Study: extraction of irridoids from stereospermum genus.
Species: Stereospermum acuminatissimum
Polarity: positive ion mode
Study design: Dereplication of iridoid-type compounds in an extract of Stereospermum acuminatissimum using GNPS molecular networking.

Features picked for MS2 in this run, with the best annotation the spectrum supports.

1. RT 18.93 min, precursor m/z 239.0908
strong (>30%): 193.0859 [C11H13O3+ loss of CH2O2] 221.0815 [C12H13O4+ loss of H2O]
medium (5-30%): 107.0498 [C7H7O+ loss of C5H8O4] 118.0403 133.0643 [C9H9O+ loss of C3H6O4] 135.0445 [C8H7O2+ loss of C4H8O3] 140.9506 152.0789 206.0575 [C11H10O4+•] 239.0910 [C12H15O5+ (precursor)]
Interpretation: The ion is C12H15O5+. (p = 1.00)

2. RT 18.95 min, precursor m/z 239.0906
strong (>30%): 193.0862 [C11H13O3+ loss of CH2O2] 206.0564 [C11H10O4+•] 221.0813 [C12H13O4+ loss of H2O]
medium (5-30%): 103.0548 [C8H7+ loss of C4H8O5] 132.0575 [C9H8O+•] 132.0808 133.0645 [C9H9O+ loss of C3H6O4] 147.0448 [C9H7O2+ loss of C3H8O3] 161.0605 [C10H9O2+ loss of C2H6O3] 177.0635
Interpretation: The ion is C12H15O5+. (p = 1.00)

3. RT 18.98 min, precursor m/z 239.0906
strong (>30%): 193.0862 [C11H13O3+ loss of CH2O2] 221.0814 [C12H13O4+ loss of H2O]
medium (5-30%): 103.0546 [C8H7+ loss of C4H8O5] 105.0683 133.0639 [C9H9O+ loss of C3H6O4] 160.0532 163.0386 [C9H7O3+ loss of C3H8O2] 206.0569 [C11H10O4+•] 222.0851 239.0929 [C12H15O5+ (precursor)]
Interpretation: The ion is C12H15O5+. (p = 1.00)

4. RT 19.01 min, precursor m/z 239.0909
strong (>30%): 221.0803 [C12H13O4+ loss of H2O]
medium (5-30%): 105.0443 118.0417 [C8H6O+•] 131.0490 [C9H7O+ loss of C3H8O4] 133.0638 [C9H9O+ loss of C3H6O4] 135.0436 [C8H7O2+ loss of C4H8O3] 147.0439 [C9H7O2+ loss of C3H8O3] 163.0386 [C9H7O3+ loss of C3H8O2] 193.0859 [C11H13O3+ loss of CH2O2] 206.0565 [C11H10O4+•]
Interpretation: The ion is C12H15O5+. (p = 1.00)

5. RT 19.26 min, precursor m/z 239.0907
strong (>30%): 193.0869 [C11H13O3+ loss of CH2O2] 221.0813 [C12H13O4+ loss of H2O]
medium (5-30%): 103.0544 [C8H7+ loss of C4H8O5] 119.0492 [C8H7O+ loss of C4H8O4] 135.0440 [C8H7O2+ loss of C4H8O3] 155.9742 165.0919 [C10H13O2+ loss of C2H2O3] 178.0632 206.0576 [C11H10O4+•] 239.0927 [C12H15O5+ (precursor)]
Interpretation: Ion C12H15O5+, likely [M+H]+ of C12H14O5; structure open. (p = 0.97).
Chance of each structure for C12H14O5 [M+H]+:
COc1cc2c(c(OC)c1O)C(=O)OC(C)C2 (in silico) 0.09
COc1cc2c(c(O)c1OC)C(=O)OC(C)C2 0.06
none of these 0.85

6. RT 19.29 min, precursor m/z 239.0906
strong (>30%): 221.0804 [C12H13O4+ loss of H2O]
medium (5-30%): 108.0515 118.0418 [C8H6O+•] 133.0652 [C9H9O+ loss of C3H6O4] 135.0432 [C8H7O2+ loss of C4H8O3] 150.9687 193.0860 [C11H13O3+ loss of CH2O2] 206.0579 [C11H10O4+•] 222.0824 239.0899 [C12H15O5+ (precursor)]
Interpretation: The ion is C12H15O5+. (p = 1.00)

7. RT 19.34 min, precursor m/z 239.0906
strong (>30%): 118.0420 [C8H6O+•] 221.0818 [C12H13O4+ loss of H2O]
medium (5-30%): 90.0475 105.0710 133.0658 [C9H9O+ loss of C3H6O4] 135.0442 [C8H7O2+ loss of C4H8O3] 178.0625 [C10H10O3+•] 193.0868 [C11H13O3+ loss of CH2O2] 194.0884 222.0821
Interpretation: The ion is C12H15O5+. (p = 1.00)

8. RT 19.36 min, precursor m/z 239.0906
strong (>30%): 103.0539 [C8H7+ loss of C4H8O5] 221.0802 [C12H13O4+ loss of H2O]
medium (5-30%): 107.0478 118.0421 [C8H6O+•] 133.0635 135.0427 161.0621 193.0855 [C11H13O3+ loss of CH2O2] 206.0565 [C11H10O4+•] 222.0842
Interpretation: The ion is C12H15O5+. (p = 1.00)

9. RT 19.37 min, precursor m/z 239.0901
strong (>30%): 193.0869 [C11H13O3+ loss of CH2O2] 221.0815 [C12H13O4+ loss of H2O]
medium (5-30%): 118.0414 [C8H6O+•] 132.0576 [C9H8O+•] 133.0664 161.0591 [C10H9O2+ loss of C2H6O3] 163.0389 [C9H7O3+ loss of C3H8O2] 179.0692 206.0575 [C11H10O4+•] 239.0922 [C12H15O5+ (precursor)]
Interpretation: The ion is C12H15O5+. (p = 0.96)

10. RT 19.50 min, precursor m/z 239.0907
strong (>30%): 118.0422 [C8H6O+•] 135.0447 [C8H7O2+ loss of C4H8O3] 206.0574 [C11H10O4+•] 221.0812 [C12H13O4+ loss of H2O]
medium (5-30%): 103.0540 [C8H7+ loss of C4H8O5] 123.0831 153.0075 193.0864 [C11H13O3+ loss of CH2O2] 194.0913 239.0902 [C12H15O5+ (precursor)]
Interpretation: The ion is C12H15O5+. (p = 1.00)

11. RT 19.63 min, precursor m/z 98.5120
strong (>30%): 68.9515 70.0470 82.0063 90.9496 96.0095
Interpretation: Not annotated.

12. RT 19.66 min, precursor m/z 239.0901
strong (>30%): 193.0853 [C11H13O3+ loss of CH2O2] 221.0811 [C12H13O4+ loss of H2O] 239.0871
medium (5-30%): 89.0387 [C7H5+ loss of C5H10O5] 118.0401 131.0495 [C9H7O+ loss of C3H8O4] 147.0453 206.0580 [C11H10O4+•] 220.0717 222.0827
Interpretation: The ion is C12H15O5+. (p = 0.97).
Chance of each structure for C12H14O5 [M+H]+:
3,4,5-Trimethoxycinnamic acid, COc1cc(C=CC(=O)O)cc(OC)c1OC 0.06
COc1cc2c(c(O)c1OC)C(=O)OC(C)C2 0.04
none of these 0.90

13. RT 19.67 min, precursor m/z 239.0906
strong (>30%): 221.0812 [C12H13O4+ loss of H2O]
medium (5-30%): 105.0719 131.0500 [C9H7O+ loss of C3H8O4] 133.0648 [C9H9O+ loss of C3H6O4] 135.0443 [C8H7O2+ loss of C4H8O3] 151.0743 193.0850 [C11H13O3+ loss of CH2O2] 206.0587 222.0822 239.0923 [C12H15O5+ (precursor)]
Interpretation: The ion is C12H15O5+. (p = 1.00)

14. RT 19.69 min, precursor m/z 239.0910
strong (>30%): 221.0814 [C12H13O4+ loss of H2O]
medium (5-30%): 89.0387 [C7H5+ loss of C5H10O5] 96.0893 103.0543 [C8H7+ loss of C4H8O5] 105.0724 133.0656 [C9H9O+ loss of C3H6O4] 161.0587 163.0403 193.0867 [C11H13O3+ loss of CH2O2] 206.0574 [C11H10O4+•]
Interpretation: The ion is C12H15O5+. (p = 0.99)

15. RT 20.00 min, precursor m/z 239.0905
strong (>30%): 193.0853 [C11H13O3+ loss of CH2O2] 221.0804 [C12H13O4+ loss of H2O]
medium (5-30%): 103.0538 [C8H7+ loss of C4H8O5] 131.0479 133.0648 [C9H9O+ loss of C3H6O4] 135.0431 161.0607 [C10H9O2+ loss of C2H6O3] 163.0422 175.0406 239.0927 [C12H15O5+ (precursor)]
Interpretation: The ion is C12H15O5+. (p = 1.00)

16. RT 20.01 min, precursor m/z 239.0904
strong (>30%): 221.0811 [C12H13O4+ loss of H2O]
medium (5-30%): 107.0510 135.0445 [C8H7O2+ loss of C4H8O3] 147.0442 [C9H7O2+ loss of C3H8O3] 150.9695 191.0319 193.0862 [C11H13O3+ loss of CH2O2] 206.0596 222.0857 239.0896 [C12H15O5+ (precursor)]
Interpretation: The ion is C12H15O5+. (p = 1.00).
Chance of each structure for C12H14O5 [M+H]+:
3,4,5-Trimethoxycinnamic acid, COc1cc(C=CC(=O)O)cc(OC)c1OC 0.05
COc1cc2c(c(O)c1OC)C(=O)OC(C)C2 0.04
3-(2,4,5-trimethoxyphenyl)prop-2-enoic acid, COc1cc(OC)c(OC)cc1C=CC(=O)O 0.03
none of these 0.88

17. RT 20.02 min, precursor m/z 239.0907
strong (>30%): 221.0811 [C12H13O4+ loss of H2O]
medium (5-30%): 98.9753 118.0418 [C8H6O+•] 133.0642 [C9H9O+ loss of C3H6O4] 163.0383 [C9H7O3+ loss of C3H8O2] 179.0693 193.0880 194.0887 206.0579 [C11H10O4+•] 239.0899 [C12H15O5+ (precursor)]
Interpretation: The ion is C12H15O5+. (p = 1.00)

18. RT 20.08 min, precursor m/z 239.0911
strong (>30%): 206.0557 221.0805 [C12H13O4+ loss of H2O]
medium (5-30%): 103.0545 [C8H7+ loss of C4H8O5] 118.0405 [C8H6O+•] 135.0441 [C8H7O2+ loss of C4H8O3] 155.9736 161.0608 178.0612 193.0838 220.0700
Interpretation: The ion is C12H15O5+. (p = 1.00)

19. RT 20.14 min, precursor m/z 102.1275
strong (>30%): 58.0652 [C3H8N+ loss of C3H8] 102.1277 [C6H16N+ (precursor)]
medium (5-30%): 46.0658 [C2H8N+ loss of C4H8] 58.0290 61.0280 68.9513 72.0819 74.0966 [C4H12N+ loss of C2H4] 88.0234
weak (<5%): 61.0397
Interpretation: Ion C6H16N+, likely [M+H]+ of C6H15N; structure open. Class: Organonitrogen compounds. (p = 0.98).
Chance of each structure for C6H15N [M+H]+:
Triethylamine, CCN(CC)CC 0.39
none of these 0.61

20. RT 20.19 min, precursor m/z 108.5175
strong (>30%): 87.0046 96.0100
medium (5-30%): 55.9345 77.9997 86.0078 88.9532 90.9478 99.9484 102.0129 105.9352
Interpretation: Not annotated.

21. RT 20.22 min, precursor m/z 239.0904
strong (>30%): 221.0814 [C12H13O4+ loss of H2O]
medium (5-30%): 127.1134 131.0485 [C9H7O+ loss of C3H8O4] 133.0290 [C8H5O2+ loss of C4H10O3] 135.0438 [C8H7O2+ loss of C4H8O3] 161.0594 [C10H9O2+ loss of C2H6O3] 161.1331 163.0387 [C9H7O3+ loss of C3H8O2] 193.0860 [C11H13O3+ loss of CH2O2] 206.0572 [C11H10O4+•]
Interpretation: The ion is C12H15O5+. (p = 1.00)

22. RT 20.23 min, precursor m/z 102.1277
strong (>30%): 102.1271 [C6H16N+ (precursor)]
medium (5-30%): 46.0652 [C2H8N+ loss of C4H8] 58.0646 [C3H8N+ loss of C3H8] 61.0280 74.0970 [C4H12N+ loss of C2H4] 90.9993
weak (<5%): 58.0755 72.0807 [C4H10N+ loss of C2H6] 88.0235 95.0475
Interpretation: Ion C6H16N+, likely [M+H]+ of C6H15N; structure open. Class: Organonitrogen compounds. (p = 0.97).
Chance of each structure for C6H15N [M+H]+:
Triethylamine, CCN(CC)CC 0.39
none of these 0.61

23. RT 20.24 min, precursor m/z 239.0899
strong (>30%): 221.0805 [C12H13O4+ loss of H2O]
medium (5-30%): 102.1270 103.0536 [C8H7+ loss of C4H8O5] 131.0496 [C9H7O+ loss of C3H8O4] 133.0646 [C9H9O+ loss of C3H6O4] 134.0378 135.0441 [C8H7O2+ loss of C4H8O3] 147.0440 [C9H7O2+ loss of C3H8O3] 163.0387 [C9H7O3+ loss of C3H8O2] 239.0912 [C12H15O5+ (precursor)]
Interpretation: The ion is C12H15O5+. (p = 0.99)

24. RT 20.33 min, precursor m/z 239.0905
strong (>30%): 193.0864 [C11H13O3+ loss of CH2O2] 221.0816 [C12H13O4+ loss of H2O]
medium (5-30%): 105.0706 [C8H9+ loss of C4H6O5] 121.1013 [C9H13+ loss of C3H2O5] 126.9692 133.0661 135.0441 [C8H7O2+ loss of C4H8O3] 159.1185 211.0961 [C11H15O4+ loss of CO] 222.0854
Interpretation: The ion is C12H15O5+. (p = 0.99)

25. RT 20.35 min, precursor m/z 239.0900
strong (>30%): 221.0807 [C12H13O4+ loss of H2O]
medium (5-30%): 91.0547 [C7H7+ loss of C5H8O5] 103.0553 133.0645 [C9H9O+ loss of C3H6O4] 135.0434 [C8H7O2+ loss of C4H8O3] 147.0430 193.0862 [C11H13O3+ loss of CH2O2] 206.0568 [C11H10O4+•] 222.0828 239.0907 [C12H15O5+ (precursor)]
Interpretation: The ion is C12H15O5+. (p = 0.97)

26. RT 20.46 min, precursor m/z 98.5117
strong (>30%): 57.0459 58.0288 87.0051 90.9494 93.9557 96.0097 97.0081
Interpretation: No confident match or formula.

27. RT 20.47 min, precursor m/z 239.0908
strong (>30%): 206.0573 [C11H10O4+•] 221.0810 [C12H13O4+ loss of H2O]
medium (5-30%): 91.0541 [C7H7+ loss of C5H8O5] 103.0536 [C8H7+ loss of C4H8O5] 133.0650 [C9H9O+ loss of C3H6O4] 145.0265 163.0394 [C9H7O3+ loss of C3H8O2] 193.0858 [C11H13O3+ loss of CH2O2] 222.0854 239.0903 [C12H15O5+ (precursor)]
Interpretation: The ion is C12H15O5+. (p = 1.00)

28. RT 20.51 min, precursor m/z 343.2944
strong (>30%): 240.2324 [C15H30NO+ loss of C4H9NO2]
medium (5-30%): 226.2168 [C14H28NO+ loss of C5H11NO2] 241.2359
weak (<5%): 57.0694 [C4H9+] 97.0994 109.1015 163.0401
Interpretation: The ion is C19H39N2O3+. Class: Carboxylic acids and derivatives. (p = 1.00)

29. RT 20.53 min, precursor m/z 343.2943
strong (>30%): 240.2326 [C15H30NO+ loss of C4H9NO2]
medium (5-30%): 226.2163 [C14H28NO+ loss of C5H11NO2] 241.2352
weak (<5%): 57.0699
Interpretation: The ion is C19H39N2O3+. Class: Carboxylic acids and derivatives. (p = 1.00)

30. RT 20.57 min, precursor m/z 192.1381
strong (>30%): 91.0541 [C7H7+ loss of C5H11NO] 119.0496 [C8H7O+ loss of C4H11N] 192.1383 [C12H18NO+ (precursor)]
medium (5-30%): 105.0439 111.1201 131.9712 133.0652 [C9H9O+ loss of C3H9N] 135.0442 167.0903 175.0723
Interpretation: The ion is C12H18NO+. Class: Benzene and substituted derivatives. (p = 0.97)

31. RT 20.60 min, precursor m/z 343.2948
strong (>30%): 240.2326 [C15H30NO+ loss of C4H9NO2]
medium (5-30%): 226.2176 241.2360
weak (<5%): 71.0857
Interpretation: The ion is C19H39N2O3+. Class: Carboxylic acids and derivatives. (p = 1.00)

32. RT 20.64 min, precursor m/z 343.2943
strong (>30%): 240.2324 [C15H30NO+ loss of C4H9NO2]
medium (5-30%): 226.2159 [C14H28NO+ loss of C5H11NO2] 241.2355
weak (<5%): 57.0701
Interpretation: The ion is C19H39N2O3+. Class: Carboxylic acids and derivatives. (p = 1.00)

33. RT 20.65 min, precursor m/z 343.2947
strong (>30%): 240.2324 [C15H30NO+ loss of C4H9NO2]
medium (5-30%): 226.2166 [C14H28NO+ loss of C5H11NO2] 241.2358
weak (<5%): 57.0696 109.1002 163.0397
Interpretation: The ion is C19H39N2O3+. Class: Carboxylic acids and derivatives. (p = 1.00)

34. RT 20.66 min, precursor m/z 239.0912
strong (>30%): 221.0806 [C12H13O4+ loss of H2O] 225.0431
medium (5-30%): 133.0649 [C9H9O+ loss of C3H6O4] 135.1159 163.1108 181.1223 193.0840 206.0567 [C11H10O4+•] 222.0840 239.0907 [C12H15O5+ (precursor)]
Interpretation: The ion is C12H15O5+. (p = 0.93)

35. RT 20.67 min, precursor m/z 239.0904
strong (>30%): 193.0851 [C11H13O3+ loss of CH2O2] 221.0816 [C12H13O4+ loss of H2O]
medium (5-30%): 105.0332 [C7H5O+ loss of C5H10O4] 131.0495 [C9H7O+ loss of C3H8O4] 133.0643 [C9H9O+ loss of C3H6O4] 161.0604 [C10H9O2+ loss of C2H6O3] 163.0402 181.1221 206.0567 [C11H10O4+•] 225.0430
Interpretation: The ion is C12H15O5+. (p = 1.00)

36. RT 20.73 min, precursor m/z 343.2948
strong (>30%): 226.2169 [C14H28NO+ loss of C5H11NO2] 240.2317 [C15H30NO+ loss of C4H9NO2]
medium (5-30%): 109.1018 [C8H13+] 135.0430 227.2182 241.2360
weak (<5%): 74.0608 127.1124 203.0689 242.2354
Interpretation: The ion is C19H39N2O3+. (p = 1.00)

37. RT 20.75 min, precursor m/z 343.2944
strong (>30%): 226.2174 [C14H28NO+ loss of C5H11NO2] 240.2326 [C15H30NO+ loss of C4H9NO2]
medium (5-30%): 241.2329
weak (<5%): 51.9410 56.0505 91.0562 95.0853 [C7H11+] 123.1181 163.0392 226.0881
Interpretation: The ion is C19H39N2O3+. (p = 1.00)

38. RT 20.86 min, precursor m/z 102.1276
strong (>30%): 102.1281 [C6H16N+ (precursor)]
medium (5-30%): 58.0646 [C3H8N+ loss of C3H8] 61.0268 74.0966 [C4H12N+ loss of C2H4] 75.0991
weak (<5%): 46.0689 72.0805 [C4H10N+ loss of C2H6] 97.0283
Interpretation: Ion C6H16N+, likely [M+H]+ of C6H15N; structure open. Class: Organonitrogen compounds. (p = 0.97).
Chance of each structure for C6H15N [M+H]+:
Triethylamine, CCN(CC)CC 0.39
none of these 0.61
